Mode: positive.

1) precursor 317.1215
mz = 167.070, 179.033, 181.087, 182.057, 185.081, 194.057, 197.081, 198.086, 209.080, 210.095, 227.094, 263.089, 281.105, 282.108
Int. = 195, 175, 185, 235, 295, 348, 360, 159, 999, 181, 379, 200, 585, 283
ann = C9H11O3+ loss of C5H10O5, -, C10H13O3+ loss of C4H8O5, -, C9H13O4+ loss of C5H8O4, -, C10H13O4+ loss of C4H8O4, -, C11H13O4+ loss of C3H8O4, -, -, C14H15O5+ loss of 3 H2O, -, -
-> Ion C14H21O8+, likely [M+H]+ of C14H20O8; structure open. Confidence 0.92. tR 2.3 min.

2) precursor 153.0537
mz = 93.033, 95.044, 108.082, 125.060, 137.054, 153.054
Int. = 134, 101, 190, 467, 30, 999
ann = C6H5O+ loss of C2H4O2, -, -, C7H9O2+ loss of CO, -, C8H9O3+ precursor
-> Ion C8H9O3+, likely [M+H]+ of C8H8O3; structure open. Confidence 0.91. tR 2.4 min.
Ranked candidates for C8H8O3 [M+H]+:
5-methoxy-4-oxocyclohexa-1,5-diene-1-carbaldehyde, COC1=CC(C=O)=CCC1=O (27%)
6,7-dihydro-1,3-benzodioxole-4-carbaldehyde, O=CC1=CCCC2=C1OCO2 (8%)
5-methoxy-3-methylcyclohexa-3,5-diene-1,2-dione, COC1=CC(=O)C(=O)C(C)=C1 (7%)
3-Hydroxyphenylacetic acid, O=C(O)Cc1cccc(O)c1 (7%)
other (51%)

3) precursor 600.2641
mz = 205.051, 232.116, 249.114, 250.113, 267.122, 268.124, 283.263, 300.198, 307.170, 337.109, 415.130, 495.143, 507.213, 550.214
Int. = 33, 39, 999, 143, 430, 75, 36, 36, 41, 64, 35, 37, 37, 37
ann = -, -, -, -, C14H19O5+, -, -, -, C21H23O2+, -, -, -, -, -
-> Ion formula C28H42NO13+; adduct and structure open. Class: Lignan glycosides. Confidence 1.00. tR 2.7 min.

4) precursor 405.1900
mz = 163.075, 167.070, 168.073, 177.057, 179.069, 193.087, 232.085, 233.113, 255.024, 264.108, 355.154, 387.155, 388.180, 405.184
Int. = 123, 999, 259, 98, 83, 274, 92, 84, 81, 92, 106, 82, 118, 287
ann = C10H11O2+, C9H11O3+, -, -, C10H11O3+, C11H13O3+, -, -, -, -, C21H23O5+ loss of CH6O2, -, -, -
-> Ion formula C22H29O7+; adduct and structure open. Confidence 0.97. tR 3.0 min.

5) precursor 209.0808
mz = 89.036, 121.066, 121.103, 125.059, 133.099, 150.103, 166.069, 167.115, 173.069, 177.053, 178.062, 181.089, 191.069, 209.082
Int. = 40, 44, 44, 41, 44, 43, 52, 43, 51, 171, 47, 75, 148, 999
ann = -, C8H9O+ loss of C3H4O3, -, C7H9O2+ loss of C4H4O2, -, -, -, -, -, C10H9O3+ loss of CH4O, -, -, C11H11O3+ loss of H2O, C11H13O4+ precursor
-> Ion formula C11H13O4+; adduct and structure open. Confidence 1.00. tR 3.0 min.
Ranked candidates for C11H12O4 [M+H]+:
COC(=O)C1=CC2OC1(C)C1(CC1)C2=O (10%)
Sinapaldehyde, COc1cc(C=CC=O)cc(OC)c1O (6%)
COC(=O)C1=COC2OCC3=CCC1C32 (4%)
other (80%)

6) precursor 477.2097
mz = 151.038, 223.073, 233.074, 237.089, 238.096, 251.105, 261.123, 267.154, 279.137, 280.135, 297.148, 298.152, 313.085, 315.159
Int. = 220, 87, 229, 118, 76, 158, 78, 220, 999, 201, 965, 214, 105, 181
ann = C8H7O3+, C15H11O2+, -, C16H13O2+, -, C17H15O2+, -, -, C19H19O2+ loss of C6H14O7, -, C19H21O3+ loss of C6H12O6, -, -, C19H23O4+ loss of C6H10O5
-> Ion C25H33O9+, likely [M+H]+ of C25H32O9; structure open. Confidence 0.96. tR 3.3 min.

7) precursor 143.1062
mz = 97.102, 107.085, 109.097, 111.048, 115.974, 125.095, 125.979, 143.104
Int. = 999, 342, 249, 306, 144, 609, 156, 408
ann = C7H13+ loss of CH2O2, C8H11+ loss of 2 H2O, -, -, -, C8H13O+ loss of H2O, -, -
-> Ion C8H15O2+, likely [M+H]+ of C8H14O2; structure open. Confidence 0.91. tR 3.4 min.
Ranked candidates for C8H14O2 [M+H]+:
gamma-Octanolactone, CCCCC1CCC(=O)O1 (10%)
CCCC1CCCC(=O)O1 (8%)
other (82%)

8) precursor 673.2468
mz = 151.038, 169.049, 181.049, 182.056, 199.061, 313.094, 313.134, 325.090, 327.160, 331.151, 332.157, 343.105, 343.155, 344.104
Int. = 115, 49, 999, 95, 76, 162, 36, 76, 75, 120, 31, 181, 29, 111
ann = C8H7O3+, C8H9O4+, C9H9O4+, -, C9H11O5+, C14H17O8+, -, C15H17O8+, C20H23O4+, C19H23O5+, -, -, -, -
-> Ion formula C34H41O14+; adduct and structure open. Confidence 0.93. tR 3.5 min.

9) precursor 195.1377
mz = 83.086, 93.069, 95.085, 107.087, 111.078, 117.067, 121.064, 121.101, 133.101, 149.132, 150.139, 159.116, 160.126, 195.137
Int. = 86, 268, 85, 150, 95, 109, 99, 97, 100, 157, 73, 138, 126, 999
ann = C6H11+ loss of C6H8O2, C7H9+ loss of C5H10O2, C7H11+ loss of C5H8O2, -, -, -, C8H9O+ loss of C4H10O, C9H13+ loss of C3H6O2, C10H13+ loss of C2H6O2, C11H17+ loss of CH2O2, -, C12H15+ loss of 2 H2O, -, C12H19O2+ precursor
-> Ion formula C12H19O2+; adduct and structure open. Confidence 1.00. tR 4.2 min.

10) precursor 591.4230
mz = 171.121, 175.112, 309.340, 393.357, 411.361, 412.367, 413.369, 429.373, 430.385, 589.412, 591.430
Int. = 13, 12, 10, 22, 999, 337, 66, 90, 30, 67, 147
ann = -, -, -, -, C29H47O+ loss of C6H12O6, -, -, C29H49O2+ loss of C6H10O5, -, -, C35H59O7+ precursor
-> Ion C35H59O7+, likely [M+H]+ of C35H58O7; structure open. Confidence 0.95. tR 7.2 min.
Ranked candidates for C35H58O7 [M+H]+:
CCC(CCC(C)C1CCC2C3C(=O)C=C4CC(OC5OC(CO)C(O)C(O)C5O)CCC4(C)C3CCC12C)C(C)C (47%)
other (53%)

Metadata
Acquired on: maXis
Study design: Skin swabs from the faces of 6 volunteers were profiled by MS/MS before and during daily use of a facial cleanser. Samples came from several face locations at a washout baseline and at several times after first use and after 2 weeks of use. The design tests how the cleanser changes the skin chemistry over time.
Run type: blank
Project: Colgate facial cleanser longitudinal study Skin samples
Keywords: Facial cleanser, skin, temporal
